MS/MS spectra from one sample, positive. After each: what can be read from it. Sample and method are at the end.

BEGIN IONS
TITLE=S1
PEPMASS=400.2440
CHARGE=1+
95.0602 30 C5H7N2+
107.0851 2
112.0867 41 C5H10N3+
113.0891 3
165.0172 6 C8H5O4+
220.1806 7 C13H22N3+ (C6H12O6 lost)
238.1905 100 C13H24N3O+ (C6H10O5 lost)
239.1943 13
285.0743 2
400.2426 4 precursor
END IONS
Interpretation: C19H34N3O6+; most likely C19H33N3O6 as [M+H]+. No structure assigned. Elutes at 234 s.
Structure candidates for C19H33N3O6 [M+H]+, most likely first: 0.18 CCCCCCCC(=O)NCCc1cncn1C1OC(CO)C(O)C(O)C1O (in silico); 0.82 none of these

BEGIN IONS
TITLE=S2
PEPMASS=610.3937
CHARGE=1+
163.0393 6 C9H7O3+
255.2096 17 C19H27+
303.0486 27 C15H11O7+
435.2740 10 C25H39O6+ (C8H17NO3 lost)
574.3749 4 C33H52NO7+ (2 H2O lost)
592.3825 100 C33H54NO8+ (H2O lost)
593.3871 39
594.3889 10
608.3784 6
610.3931 42 precursor
END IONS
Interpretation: C33H56NO9+; most likely C33H55NO9 as [M+H]+. No structure assigned. Likely class: Steroids and steroid derivatives. Elutes at 235 s.
Structure candidates for C33H55NO9 [M+H]+, most likely first: 0.18 CC1C2C(CC3C4CCC5CC(OC6OC(CO)C(O)C(O)C6O)CCC5(C)C4CCC32C)OC12NCC(CO)CC2O (in silico); 0.82 none of these

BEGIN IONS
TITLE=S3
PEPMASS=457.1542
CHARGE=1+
73.0290 12 C3H5O2+
85.0287 44 C4H5O2+
97.0282 42 C5H5O2+
115.0383 45 C5H7O3+
127.0386 43 C6H7O3+
133.0486 42 C5H9O4+
145.0488 100 C6H9O4+
163.0592 29 C6H11O5+
241.0681 10
295.1009 18 C11H19O9+ (C6H10O5 lost)
END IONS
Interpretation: The ion is C17H29O14+. Elutes at 237 s.

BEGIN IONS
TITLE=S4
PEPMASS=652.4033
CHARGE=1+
273.2203 21 C19H29O+
383.2934 17 C26H39O2+
412.3196 31 C27H42NO2+
413.3226 11
430.3299 37 C27H44NO3+
431.3327 12
472.3402 15 C29H46NO4+ (C6H12O6 lost)
592.3825 100 C33H54NO8+ (C2H4O2 lost)
593.3853 40
652.4029 83 precursor
END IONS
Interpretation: C35H58NO10+; most likely C35H57NO10 as [M+H]+. No structure assigned. Elutes at 239 s.
Structure candidates for C35H57NO10 [M+H]+, most likely first: 0.15 CC(=O)OC1CC(CO)CNC12OC1CC3C4CCC5CC(OC6OC(CO)C(O)C(O)C6O)CCC5(C)C4CCC3(C)C1C2C (in silico); 0.85 none of these

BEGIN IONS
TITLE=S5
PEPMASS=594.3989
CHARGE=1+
161.1323 8 C12H17+
255.2104 34 C19H27+
256.2140 8
273.2213 6 C19H29O+
435.2739 21 C25H39O6+ (C8H17NO2 lost)
436.2762 7
576.3892 100 C33H54NO7+ (H2O lost)
577.3909 41
578.3926 7
594.3991 19 precursor
END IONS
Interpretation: C33H56NO8+; most likely C33H55NO8 as [M+H]+. No structure assigned. Likely class: Steroids and steroid derivatives. Elutes at 242 s.
Structure candidates for C33H55NO8 [M+H]+, most likely first: 0.18 CC1CNC2(OC3CC4C5CCC6CC(OC7OC(CO)C(O)C(O)C7O)CCC6(C)C5CCC4(C)C3C2C)C(O)C1 (in silico); 0.82 none of these

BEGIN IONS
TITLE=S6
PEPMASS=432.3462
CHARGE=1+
159.1167 4 C12H15+
161.1319 16 C12H17+
255.2103 15 C19H27+ (C8H19NO3 lost)
273.2210 48 C19H29O+ (C8H17NO2 lost)
274.2238 10
385.3102 5 C26H41O2+ (CH5NO lost)
414.3354 100 C27H44NO2+ (H2O lost)
415.3385 26
416.3389 6
432.3443 13 precursor
END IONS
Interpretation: The ion is C27H46NO3+. Likely class: Steroids and steroid derivatives. Elutes at 243 s.

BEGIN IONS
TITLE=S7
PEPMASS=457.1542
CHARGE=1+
73.0289 22 C3H5O2+
85.0279 53 C4H5O2+
97.0290 58 C5H5O2+
115.0384 68 C5H7O3+
127.0388 63 C6H7O3+
133.0485 55 C5H9O4+
145.0489 100 C6H9O4+
163.0614 30
184.0717 23
295.1040 20
END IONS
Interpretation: The ion is C17H29O14+. Likely class: Organooxygen compounds. Elutes at 243 s.

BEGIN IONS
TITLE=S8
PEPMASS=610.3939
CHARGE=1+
161.1319 5 C12H17+
255.2099 25 C19H27+
256.2139 6
273.2208 4
435.2734 14 C25H39O6+ (C8H17NO3 lost)
545.3463 4 C32H49O7+ (CH7NO2 lost)
592.3835 100 C33H54NO8+ (H2O lost)
593.3863 40
594.3911 8
610.3942 30 precursor
END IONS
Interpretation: C33H56NO9+; most likely C33H55NO9 as [M+H]+. No structure assigned. Elutes at 246 s.
Structure candidates for C33H55NO9 [M+H]+, most likely first: 0.18 CC1C2C(CC3C4CCC5CC(OC6OC(CO)C(O)C(O)C6O)CCC5(C)C4CCC32C)OC12NCC(CO)CC2O (in silico); 0.82 none of these

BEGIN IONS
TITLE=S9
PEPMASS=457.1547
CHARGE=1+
85.0284 40 C4H5O2+
97.0284 38 C5H5O2+
115.0389 47 C5H7O3+
127.0384 52 C6H7O3+
133.0486 36 C5H9O4+
137.0953 22 C9H13O+
145.0490 100 C6H9O4+
151.1113 20 C10H15O+
163.0600 26 C6H11O5+
209.1533 28 C13H21O2+
END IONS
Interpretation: The ion is C17H29O14+. Elutes at 252 s.

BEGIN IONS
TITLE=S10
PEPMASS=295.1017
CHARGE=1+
69.0344 11 C4H5O+
71.0141 9
73.0282 19 C3H5O2+
85.0286 51 C4H5O2+
87.0433 7 C4H7O2+
97.0282 86 C5H5O2+ (C6H14O7 lost)
115.0387 100 C5H7O3+ (C6H12O6 lost)
127.0400 10
133.0487 22 C5H9O4+ (C6H10O5 lost)
145.0480 22
END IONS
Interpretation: The ion is C11H19O9+. Elutes at 253 s.

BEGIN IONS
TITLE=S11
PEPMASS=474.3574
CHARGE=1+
149.0956 18 C10H13O+
161.1320 23 C12H17+
255.2103 21 C19H27+
273.2208 77 C19H29O+
274.2242 17
385.3093 25 C26H41O2+ (C3H7NO2 lost)
396.3263 14 C27H42NO+ (C2H6O3 lost)
414.3362 100 C27H44NO2+ (C2H4O2 lost)
415.3402 31
474.3571 37 precursor
END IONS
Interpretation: The ion is C29H48NO4+. Likely class: Steroids and steroid derivatives. Elutes at 256 s.

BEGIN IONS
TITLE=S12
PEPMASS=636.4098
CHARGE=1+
149.0957 14 C10H13O+
255.2104 40 C19H27+
256.2139 9
435.2741 28 C25H39O6+
436.2769 9
547.3625 17 C32H51O7+ (C3H7NO2 lost)
576.3893 100 C33H54NO7+ (C2H4O2 lost)
577.3923 43
618.3997 11 C35H56NO8+ (H2O lost)
636.4100 46 precursor
END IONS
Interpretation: C35H58NO9+; most likely C35H57NO9 as [M+H]+. No structure assigned. Likely class: Steroids and steroid derivatives. Elutes at 257 s.
Structure candidates for C35H57NO9 [M+H]+, most likely first: 0.19 CC(=O)OC1CC(C)CNC12OC1CC3C4CCC5CC(OC6OC(CO)C(O)C(O)C6O)CCC5(C)C4CCC3(C)C1C2C (in silico); 0.81 none of these

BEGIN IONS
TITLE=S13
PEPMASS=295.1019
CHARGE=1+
69.0345 19
71.0132 11 C3H3O2+
73.0288 29 C3H5O2+
85.0290 93 C4H5O2+
87.0439 8 C4H7O2+
97.0287 100 C5H5O2+ (C6H14O7 lost)
115.0388 93 C5H7O3+ (C6H12O6 lost)
127.0396 23 C6H7O3+ (C5H12O6 lost)
133.0487 40 C5H9O4+ (C6H10O5 lost)
145.0500 30 C6H9O4+ (C5H10O5 lost)
END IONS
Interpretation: The ion is C11H19O9+. Elutes at 270 s.

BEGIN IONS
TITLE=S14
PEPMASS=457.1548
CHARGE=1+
73.0286 15 C3H5O2+
85.0282 37 C4H5O2+
97.0284 40 C5H5O2+
115.0389 43 C5H7O3+
127.0381 41 C6H7O3+
133.0487 34 C5H9O4+
145.0491 100 C6H9O4+
163.0583 28
259.0797 12 C11H15O7+ (C6H14O7 lost)
295.1008 17 C11H19O9+ (C6H10O5 lost)
END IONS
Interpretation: The ion is C17H29O14+. Likely class: Organooxygen compounds. Elutes at 271 s.

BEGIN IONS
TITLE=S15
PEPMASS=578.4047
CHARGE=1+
114.0908 2 C6H12NO+
147.1165 1 C11H15+
161.1320 4 C12H17+
255.2104 12 C19H27+
256.2139 3
273.2217 2 C19H29O+
435.2740 3 C25H39O6+ (C8H17NO lost)
560.3939 8 C33H54NO6+ (H2O lost)
561.3967 3
578.4049 100 precursor
END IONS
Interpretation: The ion is C33H56NO7+. Likely class: Steroids and steroid derivatives. Elutes at 271 s.

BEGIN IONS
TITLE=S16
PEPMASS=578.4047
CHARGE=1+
114.0910 2 C6H12NO+
147.1163 2 C11H15+
161.1326 5 C12H17+
255.2103 15 C19H27+
256.2133 3
273.2218 2 C19H29O+
435.2749 4 C25H39O6+ (C8H17NO lost)
560.3943 9 C33H54NO6+ (H2O lost)
561.3953 4
578.4046 100 precursor
END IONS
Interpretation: The ion is C33H56NO7+. Likely class: Steroids and steroid derivatives. Elutes at 273 s.

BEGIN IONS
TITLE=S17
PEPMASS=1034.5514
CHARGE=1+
163.0609 3
255.2106 3 C19H27+
273.2213 2 C19H29O+
397.3080 2 C27H41O2+
416.3515 7 C27H46NO2+
417.3406 3
578.4063 3 C33H56NO7+
741.4423 3 C39H65O13+
1032.5363 2
1034.5515 100 precursor
END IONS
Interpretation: [M+H]+ of C50H83NO21: Tomatine, CC1CCC2(NC1)OC1CC3C4CCC5CC(OC6OC(CO)C(OC7OC(CO)C(O)C(OC8OCC(O)C(O)C8O)C7OC7OC(CO)C(O)C(O)C7O)C(O)C6O)CCC5(C)C4CCC3(C)C1C2C, or an isomer much like it. Likely class: Steroids and steroid derivatives. Elutes at 273 s.
Structure candidates for C50H83NO21 [M+H]+, most likely first: 0.41 Tomatine, CC1CCC2(NC1)OC1CC3C4CCC5CC(OC6OC(CO)C(OC7OC(CO)C(O)C(OC8OCC(O)C(O)C8O)C7OC7OC(CO)C(O)C(O)C7O)C(O)C6O)CCC5(C)C4CCC3(C)C1C2C; 0.19 CC1CCC2(NC1)OC1CC3C4CCC5CC(OC6OC(CO)C(OC7OC(CO)C(OC8OCC(O)C(O)C8O)C(O)C7OC7OC(CO)C(O)C(O)C7O)C(O)C6O)CCC5(C)C4CCC3(C)C1C2C; 0.40 none of these

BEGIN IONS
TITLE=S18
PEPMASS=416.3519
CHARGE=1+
114.0891 3
159.1159 3 C12H15+
161.1321 20 C12H17+
255.2113 17 C19H27+ (C8H19NO2 lost)
273.2216 24 C19H29O+ (C8H17NO lost)
274.2254 4
398.3401 16 C27H44NO+ (H2O lost)
399.3438 6
414.3384 5
416.3532 100 precursor
END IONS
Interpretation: The ion is C27H46NO2+. Likely class: Steroids and steroid derivatives. Possibly formed in the source. Elutes at 274 s.

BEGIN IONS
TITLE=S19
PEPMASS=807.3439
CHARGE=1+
204.0653 40 C11H10NO3+
337.1185 33
357.1455 28 C19H21N2O5+
490.1967 55 C27H28N3O6+
491.2016 34 C24H31N2O9+
522.2232 94 C28H32N3O7+
523.2276 47
613.2646 100
614.2668 37
645.2924 53 C35H41N4O8+ (C6H10O5 lost)
END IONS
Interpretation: C41H51N4O13+; most likely C41H50N4O13 as [M+H]+. No structure assigned. Likely class: Tetrapyrroles and derivatives. Elutes at 284 s.
Structure candidates for C41H50N4O13 [M+H]+, most likely first: 0.50 C=CC1=C(C)C(Cc2[nH]c(C3c4[nH]c(Cc5[nH]c(C=O)c(C)c5CCOC5OC(CO)C(O)C(O)C5O)c(C)c4C(=O)C3C(=O)OC)c(CCC(=O)O)c2C)NC1=O; 0.50 none of these

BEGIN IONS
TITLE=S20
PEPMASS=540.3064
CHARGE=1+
95.0851 6 C7H11+
146.9819 100 C2H5NaO4P+
147.9837 6
335.2574 66 C21H35O3+
336.2625 20
337.2693 4 C19H38NaO3+
357.2385 10
481.2341 64 C23H39NaO7P+ (C3H9N lost)
482.2357 17
540.3089 20 precursor
END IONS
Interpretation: C26H48NNaO7P+; most likely C26H48NO7P as [M+Na]+. No structure assigned. Likely class: Glycerophospholipids. Elutes at 385 s.

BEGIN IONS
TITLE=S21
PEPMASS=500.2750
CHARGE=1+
120.9660 39
164.0089 37 C2H8NNaO4P+
195.0013 8
337.2743 100 C21H37O3+ (C2H7NNaO4P lost)
338.2743 39
359.2591 11
457.2329 64 C21H39NaO7P+ (C2H5N lost)
458.2337 14
473.1957 9
500.2723 18 precursor
END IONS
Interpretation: [M+Na]+ of LPE 18:2, C23H44NO7P. Elutes at 398 s.

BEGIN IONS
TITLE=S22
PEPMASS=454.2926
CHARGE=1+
71.0904 3
83.0860 4 C6H11+
95.0868 4
98.9844 3
155.0091 6
239.2337 4
282.2794 14 C18H36NO+ (C3H9O6P lost)
283.2827 5
313.2745 100 C19H37O3+ (C2H8NO4P lost)
314.2787 26
END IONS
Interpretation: Level 3: LPE 16:0 | C21H44NO7P | [M+H]+. Elutes at 418 s.

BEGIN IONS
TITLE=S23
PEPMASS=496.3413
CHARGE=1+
86.0964 3
104.1069 18 C5H14NO+
124.9996 7 C2H6O4P+
184.0733 100 C5H15NO4P+
185.0761 6
258.1095 3
313.2751 5
478.3296 4 C24H49NO6P+ (H2O lost)
479.3338 2
496.3401 20 precursor
END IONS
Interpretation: Lipid: LPC 16:0 (C24H50NO7P, [M+H]+). Elutes at 420 s.

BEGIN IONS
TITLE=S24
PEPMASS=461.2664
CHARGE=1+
81.0697 8 C6H9+
95.0857 11 C7H11+
98.9849 14 H4O4P+
107.0865 11
121.1012 10 C9H13+
127.0146 18 C2H8O4P+
135.1170 9 C10H15+
155.0100 11 C3H8O5P+
335.2583 100 C21H35O3+ (C2H7O4P lost)
336.2627 22
END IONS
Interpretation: C23H42O7P+; most likely C23H41O7P as [M+H]+. No structure assigned. Elutes at 421 s.
Structure candidates for C23H41O7P [M+H]+, most likely first: 0.44 CCC=CCC=CCC=CCCCCCCCC(=O)OCC(O)COP(=O)(O)OCC; 0.04 CCC=CCC=CCC=CCCCCCCCC(=O)OC(CO)COP(=O)(O)OCC (in silico); 0.52 none of these

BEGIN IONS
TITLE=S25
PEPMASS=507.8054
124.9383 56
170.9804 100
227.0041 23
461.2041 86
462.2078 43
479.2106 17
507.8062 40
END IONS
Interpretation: No confident match or formula. Elutes at 450 s.

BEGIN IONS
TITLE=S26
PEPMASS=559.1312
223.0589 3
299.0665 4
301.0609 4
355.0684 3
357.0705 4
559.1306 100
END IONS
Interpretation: Not annotated. Elutes at 536 s.

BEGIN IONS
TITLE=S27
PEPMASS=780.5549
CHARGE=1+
124.9993 4
184.0734 100 C5H15NO4P+
185.0783 9
432.6877 3
777.5496 14
778.5573 9
780.5511 11 precursor
END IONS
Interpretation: Fragments are those of a phosphatidylcholine. Mass fits PC 36:5, C44H78NO8P, as [M+H]+. Elutes at 536 s.

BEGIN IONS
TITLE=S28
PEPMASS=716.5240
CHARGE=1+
95.0857 5 C7H11+
239.2360 7 C16H31O+
262.2525 21 C18H32N+
263.2386 5
516.4756 6 C34H62NO2+
534.4886 6 C34H64NO3+ (C5H11O5P lost)
575.5038 100 C37H67O4+ (C2H8NO4P lost)
576.5071 46
577.5114 13
713.4686 7
END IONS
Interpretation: Lipid: PE 34:2 (C39H74NO8P, [M+H]+). Elutes at 592 s.

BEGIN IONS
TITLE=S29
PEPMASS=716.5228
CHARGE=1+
95.0868 3
239.2354 4
263.2362 4 C18H31O+
306.2779 8 C20H36NO+
313.2724 3
337.2771 4
575.5040 100 C37H67O4+ (C2H8NO4P lost)
576.5095 49
577.5121 10
621.4891 3
END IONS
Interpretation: Level 3: PE 34:2 | C39H74NO8P | [M+H]+. Elutes at 600 s.

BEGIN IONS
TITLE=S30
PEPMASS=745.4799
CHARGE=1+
148.9973 100 C2H7NaO4P+
167.0094 11
465.2351 6 C23H39NaO6P+
467.2544 14
597.4863 20
598.4908 13 C37H67NaO4+•
619.4705 65
620.4728 41
621.4910 10
745.4778 69 precursor
END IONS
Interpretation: C41H71NaO8P+; most likely C41H71O8P as [M+Na]+. No structure assigned. Likely class: Glycerophospholipids. Elutes at 658 s.
Structure candidates for C41H71O8P [M+Na]+, most likely first: 0.30 CCC=CCC=CCC=CCCCCCCCC(=O)OC(COC(=O)CCCCCCCC=CCC=CCCCCC)COP(=O)(O)OCC; 0.70 none of these

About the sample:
Source given for the study: food metagenome
Mass spectrometer: maXis
Preparation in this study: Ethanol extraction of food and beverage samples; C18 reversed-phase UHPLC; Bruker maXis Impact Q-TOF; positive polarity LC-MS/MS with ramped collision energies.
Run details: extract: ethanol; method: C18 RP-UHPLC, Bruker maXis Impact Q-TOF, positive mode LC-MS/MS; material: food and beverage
Project: Global Foodomics dataset 3500
Repository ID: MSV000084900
